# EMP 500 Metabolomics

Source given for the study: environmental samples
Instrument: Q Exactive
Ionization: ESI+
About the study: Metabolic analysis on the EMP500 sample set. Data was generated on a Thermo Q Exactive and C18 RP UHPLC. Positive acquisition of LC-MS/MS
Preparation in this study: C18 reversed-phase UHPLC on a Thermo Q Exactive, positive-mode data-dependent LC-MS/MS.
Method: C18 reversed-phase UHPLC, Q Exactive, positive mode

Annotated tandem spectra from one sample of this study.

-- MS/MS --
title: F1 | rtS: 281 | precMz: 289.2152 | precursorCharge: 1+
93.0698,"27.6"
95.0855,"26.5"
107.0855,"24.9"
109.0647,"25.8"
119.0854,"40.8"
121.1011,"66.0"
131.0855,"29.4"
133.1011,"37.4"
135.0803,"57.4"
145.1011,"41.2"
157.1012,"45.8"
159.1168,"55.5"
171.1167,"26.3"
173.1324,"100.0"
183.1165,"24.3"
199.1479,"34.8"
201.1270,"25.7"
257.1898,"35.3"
Composition C19H29O2+; not identified further.
Annotated peaks: 93.0698 C7H9+ | 95.0855 C7H11+ | 107.0855 C8H11+ | 109.0647 C7H9O+ | 119.0854 C9H11+ | 121.1011 C9H13+ | 131.0855 C10H11+ | 133.1011 C10H13+ | 135.0803 C9H11O+ | 145.1011 C11H13+ | 157.1012 C12H13+ | 159.1168 C12H15+ | 171.1167 C13H15+ | 173.1324 C13H17+ | 199.1479 C15H19+ (C4H10O2 lost) | 201.1270 C14H17O+ (C5H12O lost) | 257.1898 C18H25O+ (CH4O lost)

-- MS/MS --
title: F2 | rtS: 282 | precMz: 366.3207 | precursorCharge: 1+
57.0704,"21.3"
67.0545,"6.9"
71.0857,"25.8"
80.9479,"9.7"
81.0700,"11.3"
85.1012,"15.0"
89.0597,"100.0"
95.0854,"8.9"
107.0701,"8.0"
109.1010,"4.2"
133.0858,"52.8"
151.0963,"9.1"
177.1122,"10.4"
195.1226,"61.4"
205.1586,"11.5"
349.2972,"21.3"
Likely formula C19H40O5 ([M+NH4]+, ion C19H44NO5+). Likely class: Organooxygen compounds.
Annotated peaks: 57.0704 C4H9+ | 67.0545 C5H7+ | 71.0857 C5H11+ | 81.0700 C6H9+ | 85.1012 C6H13+ | 95.0854 C7H11+ | 107.0701 C4H11O3+ | 109.1010 C8H13+ | 151.0963 C6H15O4+ | 195.1226 C8H19O5+
Ranked candidates for C19H40O5 [M+NH4]+: 2-[2-[2-(2-undecoxyethoxy)ethoxy]ethoxy]ethanol, CCCCCCCCCCCOCCOCCOCCOCCO (0.50) | 2-[2-[2-[2-(9-methyldecoxy)ethoxy]ethoxy]ethoxy]ethanol, CC(C)CCCCCCCCOCCOCCOCCOCCO (0.04) | something else (0.46)

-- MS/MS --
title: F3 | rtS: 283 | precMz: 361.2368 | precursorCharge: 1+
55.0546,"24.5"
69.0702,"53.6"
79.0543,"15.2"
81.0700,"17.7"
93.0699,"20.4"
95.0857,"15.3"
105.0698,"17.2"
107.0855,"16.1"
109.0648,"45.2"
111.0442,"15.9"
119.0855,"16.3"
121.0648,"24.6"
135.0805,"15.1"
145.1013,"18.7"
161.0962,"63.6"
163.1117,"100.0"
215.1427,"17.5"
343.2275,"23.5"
Composition C22H33O4+; not identified further.
Annotated peaks: 55.0546 C4H7+ | 69.0702 C5H9+ | 79.0543 C6H7+ | 81.0700 C6H9+ | 93.0699 C7H9+ | 95.0857 C7H11+ | 105.0698 C8H9+ | 107.0855 C8H11+ | 109.0648 C7H9O+ | 111.0442 C6H7O2+ | 119.0855 C9H11+ | 121.0648 C8H9O+ | 135.0805 C9H11O+ | 145.1013 C11H13+ | 161.0962 C11H13O+ | 163.1117 C11H15O+ | 215.1427 C15H19O+ | 343.2275 C22H31O3+ (H2O lost)

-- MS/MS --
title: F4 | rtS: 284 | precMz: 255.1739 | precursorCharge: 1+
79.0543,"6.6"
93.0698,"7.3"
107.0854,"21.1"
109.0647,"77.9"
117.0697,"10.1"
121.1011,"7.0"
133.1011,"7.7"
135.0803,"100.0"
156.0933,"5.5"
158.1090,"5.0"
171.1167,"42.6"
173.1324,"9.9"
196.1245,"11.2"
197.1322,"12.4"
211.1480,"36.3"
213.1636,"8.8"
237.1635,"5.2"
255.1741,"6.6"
Composition C18H23O+; not identified further.
Annotated peaks: 79.0543 C6H7+ | 93.0698 C7H9+ | 107.0854 C8H11+ | 109.0647 C7H9O+ | 117.0697 C9H9+ | 121.1011 C9H13+ | 133.1011 C10H13+ | 135.0803 C9H11O+ | 171.1167 C13H15+ (C5H8O lost) | 173.1324 C13H17+ (C5H6O lost) | 196.1245 C15H16+• | 197.1322 C15H17+ (C3H6O lost) | 211.1480 C16H19+ (C2H4O lost) | 213.1636 C16H21+ (C2H2O lost) | 237.1635 C18H21+ (H2O lost) | 255.1741 C18H23O+ precursor

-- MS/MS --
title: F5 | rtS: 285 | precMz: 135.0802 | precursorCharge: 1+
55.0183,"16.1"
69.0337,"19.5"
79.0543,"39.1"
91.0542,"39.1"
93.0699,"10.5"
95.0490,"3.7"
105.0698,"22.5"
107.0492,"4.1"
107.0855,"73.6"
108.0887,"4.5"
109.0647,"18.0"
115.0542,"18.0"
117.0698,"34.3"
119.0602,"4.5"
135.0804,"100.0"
Composition C9H11O+; not identified further.
Annotated peaks: 55.0183 C3H3O+ (C6H8 lost) | 69.0337 C4H5O+ (C5H6 lost) | 79.0543 C6H7+ (C3H4O lost) | 91.0542 C7H7+ (C2H4O lost) | 93.0699 C7H9+ (C2H2O lost) | 95.0490 C6H7O+ (C3H4 lost) | 105.0698 C8H9+ (CH2O lost) | 107.0492 C7H7O+ (C2H4 lost) | 107.0855 C8H11+ (CO lost) | 109.0647 C7H9O+ (C2H2 lost) | 117.0698 C9H9+ (H2O lost) | 135.0804 C9H11O+ precursor

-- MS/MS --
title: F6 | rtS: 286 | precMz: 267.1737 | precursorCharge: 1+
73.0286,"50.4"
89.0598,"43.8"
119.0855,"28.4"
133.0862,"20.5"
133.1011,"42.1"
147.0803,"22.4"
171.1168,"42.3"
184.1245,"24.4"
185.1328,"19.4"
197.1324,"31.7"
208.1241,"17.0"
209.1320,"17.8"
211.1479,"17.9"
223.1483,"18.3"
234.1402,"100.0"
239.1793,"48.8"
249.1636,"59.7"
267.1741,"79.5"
Composition C19H23O+; not identified further.
Annotated peaks: 119.0855 C9H11+ | 133.1011 C10H13+ | 147.0803 C10H11O+ | 171.1168 C13H15+ (C6H8O lost) | 184.1245 C14H16+• | 185.1328 C14H17+ (C5H6O lost) | 197.1324 C15H17+ (C4H6O lost) | 208.1241 C16H16+• | 209.1320 C16H17+ (C3H6O lost) | 211.1479 C16H19+ (C3H4O lost) | 223.1483 C17H19+ (C2H4O lost) | 234.1402 C18H18+• | 239.1793 C18H23+ (CO lost) | 249.1636 C19H21+ (H2O lost) | 267.1741 C19H23O+ precursor

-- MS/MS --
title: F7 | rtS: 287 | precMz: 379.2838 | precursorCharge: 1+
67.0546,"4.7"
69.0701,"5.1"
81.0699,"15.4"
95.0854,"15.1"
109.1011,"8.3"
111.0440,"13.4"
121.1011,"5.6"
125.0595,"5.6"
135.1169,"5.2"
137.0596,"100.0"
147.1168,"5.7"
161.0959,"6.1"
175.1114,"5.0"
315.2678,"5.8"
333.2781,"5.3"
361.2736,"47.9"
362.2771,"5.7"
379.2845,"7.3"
Composition C23H39O4+; not identified further.
Annotated peaks: 67.0546 C5H7+ | 69.0701 C5H9+ | 81.0699 C6H9+ | 95.0854 C7H11+ | 109.1011 C8H13+ | 111.0440 C6H7O2+ | 121.1011 C9H13+ | 125.0595 C7H9O2+ | 135.1169 C10H15+ | 137.0596 C8H9O2+ | 147.1168 C11H15+ | 161.0959 C11H13O+ | 175.1114 C12H15O+ | 315.2678 C22H35O+ (CH2O2 + H2O lost) | 333.2781 C22H37O2+ (CH2O2 lost) | 361.2736 C23H37O3+ (H2O lost) | 379.2845 C23H39O4+ precursor

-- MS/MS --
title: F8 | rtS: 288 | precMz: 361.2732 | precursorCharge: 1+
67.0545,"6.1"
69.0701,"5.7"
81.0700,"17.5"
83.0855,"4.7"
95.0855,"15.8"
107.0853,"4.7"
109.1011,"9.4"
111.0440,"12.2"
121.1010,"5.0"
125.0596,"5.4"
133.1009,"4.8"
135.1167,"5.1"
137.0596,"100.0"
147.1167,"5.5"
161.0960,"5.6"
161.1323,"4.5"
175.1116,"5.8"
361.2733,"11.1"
Composition C23H37O3+; not identified further. May be an in-source fragment. Co-elutes with F7, which gives this ion as a fragment: possibly formed in the source.
Annotated peaks: 67.0545 C5H7+ | 69.0701 C5H9+ | 81.0700 C6H9+ | 83.0855 C6H11+ | 95.0855 C7H11+ | 107.0853 C8H11+ | 109.1011 C8H13+ | 111.0440 C6H7O2+ | 121.1010 C9H13+ | 125.0596 C7H9O2+ | 133.1009 C10H13+ | 135.1167 C10H15+ | 137.0596 C8H9O2+ | 147.1167 C11H15+ | 161.0960 C11H13O+ | 161.1323 C12H17+ | 175.1116 C12H15O+ | 361.2733 C23H37O3+ precursor

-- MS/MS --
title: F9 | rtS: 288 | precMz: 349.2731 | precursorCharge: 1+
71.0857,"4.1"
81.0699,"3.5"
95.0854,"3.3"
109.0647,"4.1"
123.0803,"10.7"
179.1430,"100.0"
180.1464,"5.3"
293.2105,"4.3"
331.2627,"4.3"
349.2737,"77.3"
Composition C22H37O3+; not identified further.
Annotated peaks: 71.0857 C5H11+ | 109.0647 C7H9O+ | 123.0803 C8H11O+ | 179.1430 C12H19O+ | 293.2105 C18H29O3+ (C4H8 lost) | 331.2627 C22H35O2+ (H2O lost) | 349.2737 C22H37O3+ precursor

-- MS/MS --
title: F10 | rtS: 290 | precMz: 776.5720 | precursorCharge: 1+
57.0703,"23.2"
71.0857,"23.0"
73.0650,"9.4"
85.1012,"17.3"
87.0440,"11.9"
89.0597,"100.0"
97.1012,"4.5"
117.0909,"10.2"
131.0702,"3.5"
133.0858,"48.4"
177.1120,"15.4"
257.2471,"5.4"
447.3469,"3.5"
Likely formula C38H78O14 ([M+NH4]+, ion C38H82NO14+).
Annotated peaks: 57.0703 C4H9+ | 71.0857 C5H11+ | 73.0650 C4H9O+ | 85.1012 C6H13+ | 87.0440 C4H7O2+ | 89.0597 C4H9O2+ | 97.1012 C7H13+ | 117.0909 C6H13O2+ | 133.0858 C6H13O3+ | 177.1120 C8H17O4+ | 257.2471 C16H33O2+
Ranked candidates for C38H78O14 [M+NH4]+: CCCCCCCCCCCCOCCOCCOCCOCCOCCOCCOCCOCCOCCOCCOCCOCCOCCO (0.47) | something else (0.53)

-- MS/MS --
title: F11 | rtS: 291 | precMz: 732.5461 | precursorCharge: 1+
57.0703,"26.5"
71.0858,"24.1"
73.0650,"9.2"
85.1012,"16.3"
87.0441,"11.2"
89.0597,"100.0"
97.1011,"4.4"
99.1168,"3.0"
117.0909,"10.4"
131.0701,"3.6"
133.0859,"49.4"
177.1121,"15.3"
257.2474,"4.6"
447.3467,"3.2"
Likely formula C36H74O13 ([M+NH4]+, ion C36H78NO13+).
Annotated peaks: 57.0703 C4H9+ | 71.0858 C5H11+ | 73.0650 C4H9O+ | 85.1012 C6H13+ | 87.0441 C4H7O2+ | 89.0597 C4H9O2+ | 97.1011 C7H13+ | 117.0909 C6H13O2+ | 133.0859 C6H13O3+ | 177.1121 C8H17O4+ | 257.2474 C16H33O2+
Ranked candidates for C36H74O13 [M+NH4]+: CCCCCCCCCCCCOCCOCCOCCOCCOCCOCCOCCOCCOCCOCCOCCOCCO (0.46) | something else (0.54)

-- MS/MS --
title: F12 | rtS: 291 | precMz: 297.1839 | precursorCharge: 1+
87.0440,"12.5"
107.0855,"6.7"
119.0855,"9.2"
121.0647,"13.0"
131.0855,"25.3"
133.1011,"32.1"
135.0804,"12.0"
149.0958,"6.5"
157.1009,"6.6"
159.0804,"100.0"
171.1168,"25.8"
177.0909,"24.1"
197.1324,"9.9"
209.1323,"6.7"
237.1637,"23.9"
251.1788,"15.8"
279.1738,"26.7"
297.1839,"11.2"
Likely formula C20H24O2 ([M+H]+, ion C20H25O2+). Likely class: Prenol lipids.
Annotated peaks: 87.0440 C4H7O2+ | 107.0855 C8H11+ | 119.0855 C9H11+ | 121.0647 C8H9O+ | 131.0855 C10H11+ | 133.1011 C10H13+ | 135.0804 C9H11O+ | 149.0958 C10H13O+ | 157.1009 C12H13+ | 159.0804 C11H11O+ | 171.1168 C13H15+ | 177.0909 C11H13O2+ | 197.1324 C15H17+ | 209.1323 C16H17+ (C4H8O2 lost) | 237.1637 C18H21+ (C2H4O2 lost) | 251.1788 C19H23+ (CH2O2 lost) | 279.1738 C20H23O+ (H2O lost) | 297.1839 C20H25O2+ precursor

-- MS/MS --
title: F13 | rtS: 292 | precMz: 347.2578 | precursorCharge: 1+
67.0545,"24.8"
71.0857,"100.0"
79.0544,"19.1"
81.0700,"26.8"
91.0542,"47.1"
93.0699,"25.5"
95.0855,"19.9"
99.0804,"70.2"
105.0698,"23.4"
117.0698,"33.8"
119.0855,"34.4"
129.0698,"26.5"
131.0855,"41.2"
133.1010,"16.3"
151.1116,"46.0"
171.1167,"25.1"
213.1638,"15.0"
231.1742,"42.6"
Composition C22H35O3+; not identified further.
Annotated peaks: 67.0545 C5H7+ | 71.0857 C5H11+ | 79.0544 C6H7+ | 81.0700 C6H9+ | 91.0542 C7H7+ | 93.0699 C7H9+ | 95.0855 C7H11+ | 99.0804 C6H11O+ | 105.0698 C8H9+ | 117.0698 C9H9+ | 119.0855 C9H11+ | 129.0698 C10H9+ | 131.0855 C10H11+ | 133.1010 C10H13+ | 151.1116 C10H15O+ | 171.1167 C13H15+ | 213.1638 C16H21+ | 231.1742 C16H23O+

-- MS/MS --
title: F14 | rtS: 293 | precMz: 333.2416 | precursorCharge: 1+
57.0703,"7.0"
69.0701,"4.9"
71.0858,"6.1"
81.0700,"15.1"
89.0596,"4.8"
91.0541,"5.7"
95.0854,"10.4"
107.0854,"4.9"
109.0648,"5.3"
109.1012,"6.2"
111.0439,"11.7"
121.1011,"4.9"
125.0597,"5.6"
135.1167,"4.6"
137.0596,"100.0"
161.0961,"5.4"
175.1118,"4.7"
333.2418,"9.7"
Composition C21H33O3+; not identified further.
Annotated peaks: 57.0703 C4H9+ | 69.0701 C5H9+ | 71.0858 C5H11+ | 81.0700 C6H9+ | 91.0541 C7H7+ | 95.0854 C7H11+ | 107.0854 C8H11+ | 109.0648 C7H9O+ | 109.1012 C8H13+ | 111.0439 C6H7O2+ | 121.1011 C9H13+ | 125.0597 C7H9O2+ | 135.1167 C10H15+ | 137.0596 C8H9O2+ | 161.0961 C11H13O+ | 175.1118 C12H15O+ | 333.2418 C21H33O3+ precursor

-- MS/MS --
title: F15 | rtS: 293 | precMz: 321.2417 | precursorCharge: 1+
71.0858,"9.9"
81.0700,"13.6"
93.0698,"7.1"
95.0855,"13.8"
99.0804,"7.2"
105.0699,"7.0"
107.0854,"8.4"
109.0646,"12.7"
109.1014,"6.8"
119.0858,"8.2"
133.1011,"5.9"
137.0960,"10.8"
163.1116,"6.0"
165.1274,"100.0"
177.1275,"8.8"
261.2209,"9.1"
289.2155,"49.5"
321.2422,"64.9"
Composition C20H33O3+; not identified further.
Annotated peaks: 71.0858 C5H11+ | 81.0700 C6H9+ | 93.0698 C7H9+ | 95.0855 C7H11+ | 99.0804 C6H11O+ | 105.0699 C8H9+ | 107.0854 C8H11+ | 109.0646 C7H9O+ | 109.1014 C8H13+ | 119.0858 C9H11+ | 133.1011 C10H13+ | 137.0960 C9H13O+ | 163.1116 C11H15O+ | 165.1274 C11H17O+ | 177.1275 C12H17O+ | 261.2209 C18H29O+ (C2H4O2 lost) | 289.2155 C19H29O2+ (CH4O lost) | 321.2422 C20H33O3+ precursor

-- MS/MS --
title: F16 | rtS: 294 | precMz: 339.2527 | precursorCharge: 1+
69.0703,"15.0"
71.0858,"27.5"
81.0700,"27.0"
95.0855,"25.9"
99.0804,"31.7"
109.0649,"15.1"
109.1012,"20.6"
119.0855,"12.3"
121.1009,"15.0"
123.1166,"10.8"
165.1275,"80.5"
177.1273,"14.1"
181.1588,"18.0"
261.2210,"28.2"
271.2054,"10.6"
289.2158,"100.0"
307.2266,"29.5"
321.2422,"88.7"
Likely formula C20H34O4 ([M+H]+, ion C20H35O4+).
Annotated peaks: 69.0703 C5H9+ | 71.0858 C5H11+ | 81.0700 C6H9+ | 95.0855 C7H11+ | 99.0804 C6H11O+ | 109.0649 C7H9O+ | 109.1012 C8H13+ | 119.0855 C9H11+ | 121.1009 C9H13+ | 123.1166 C9H15+ | 165.1275 C11H17O+ | 177.1273 C12H17O+ | 181.1588 C12H21O+ | 261.2210 C18H29O+ (C2H6O3 lost) | 271.2054 C19H27O+ (CH8O3 lost) | 289.2158 C19H29O2+ (CH6O2 lost) | 307.2266 C19H31O3+ (CH4O lost) | 321.2422 C20H33O3+ (H2O lost)

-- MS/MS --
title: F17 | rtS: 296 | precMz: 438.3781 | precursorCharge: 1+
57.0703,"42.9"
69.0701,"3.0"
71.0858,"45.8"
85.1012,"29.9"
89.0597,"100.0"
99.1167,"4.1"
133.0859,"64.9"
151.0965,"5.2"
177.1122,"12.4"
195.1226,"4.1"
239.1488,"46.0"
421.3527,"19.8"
Likely formula C23H48O6 ([M+NH4]+, ion C23H52NO6+).
Annotated peaks: 57.0703 C4H9+ | 71.0858 C5H11+ | 85.1012 C6H13+ | 99.1167 C7H15+ | 151.0965 C6H15O4+ | 195.1226 C8H19O5+ | 239.1488 C10H23O6+ | 421.3527 C23H49O6+ (NH3 lost)
Ranked candidates for C23H48O6 [M+NH4]+: 2-[2-[2-[2-(2-tridecoxyethoxy)ethoxy]ethoxy]ethoxy]ethanol, CCCCCCCCCCCCCOCCOCCOCCOCCOCCO (0.30) | something else (0.70)

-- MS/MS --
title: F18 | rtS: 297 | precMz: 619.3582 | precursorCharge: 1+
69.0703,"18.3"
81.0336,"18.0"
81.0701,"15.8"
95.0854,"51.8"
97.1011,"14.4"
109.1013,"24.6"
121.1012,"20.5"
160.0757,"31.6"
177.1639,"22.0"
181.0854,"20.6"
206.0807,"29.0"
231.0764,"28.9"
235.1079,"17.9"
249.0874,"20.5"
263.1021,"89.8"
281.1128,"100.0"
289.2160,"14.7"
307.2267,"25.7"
Likely formula C33H50N2O9 ([M+H]+, ion C33H51N2O9+).
Annotated peaks: 69.0703 C5H9+ | 81.0336 C5H5O+ | 81.0701 C6H9+ | 95.0854 C7H11+ | 97.1011 C7H13+ | 109.1013 C8H13+ | 121.1012 C9H13+ | 160.0757 C10H10NO+ | 177.1639 C13H21+ | 181.0854 C10H13O3+ | 206.0807 C11H12NO3+ | 231.0764 C12H11N2O3+ | 235.1079 C12H15N2O3+ | 249.0874 C12H13N2O4+ | 263.1021 C13H15N2O4+ | 281.1128 C13H17N2O5+ | 289.2160 C19H29O2+ | 307.2267 C19H31O3+
Ranked candidates for C33H50N2O9 [M+H]+: CCCCCC1CC(OC)CC(C)CC2CC(OC(=O)C=CCCc3coc(C=CCNC(=O)OC)n3)CC(CC(=O)O1)O2 (in silico) (0.15) | something else (0.85)

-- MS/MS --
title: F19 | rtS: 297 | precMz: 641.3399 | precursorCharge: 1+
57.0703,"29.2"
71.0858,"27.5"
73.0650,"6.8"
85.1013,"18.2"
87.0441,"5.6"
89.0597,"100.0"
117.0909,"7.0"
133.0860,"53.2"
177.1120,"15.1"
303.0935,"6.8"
Likely formula C33H50N2O9 ([M+Na]+, ion C33H50N2NaO9+). Likely class: Azoles. Another ion of the same compound would help confirm this.
Annotated peaks: 57.0703 C4H9+ | 71.0858 C5H11+ | 73.0650 C4H9O+ | 85.1013 C6H13+ | 87.0441 C4H7O2+ | 117.0909 C6H13O2+ | 303.0935 C13H16N2NaO5+

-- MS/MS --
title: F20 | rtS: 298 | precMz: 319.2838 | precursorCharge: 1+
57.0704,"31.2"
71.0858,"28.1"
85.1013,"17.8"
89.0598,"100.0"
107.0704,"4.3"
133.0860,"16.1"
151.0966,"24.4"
Triethylene Glycol Monododecyl Ether, C18H38O4, [M+H]+, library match (level 2). SMILES CCCCCCCCCCCCOCCOCCOCCO Chain isomers are possible.
Annotated peaks: 57.0704 C4H9+ | 71.0858 C5H11+ | 85.1013 C6H13+ | 107.0704 C4H11O3+ | 151.0966 C6H15O4+
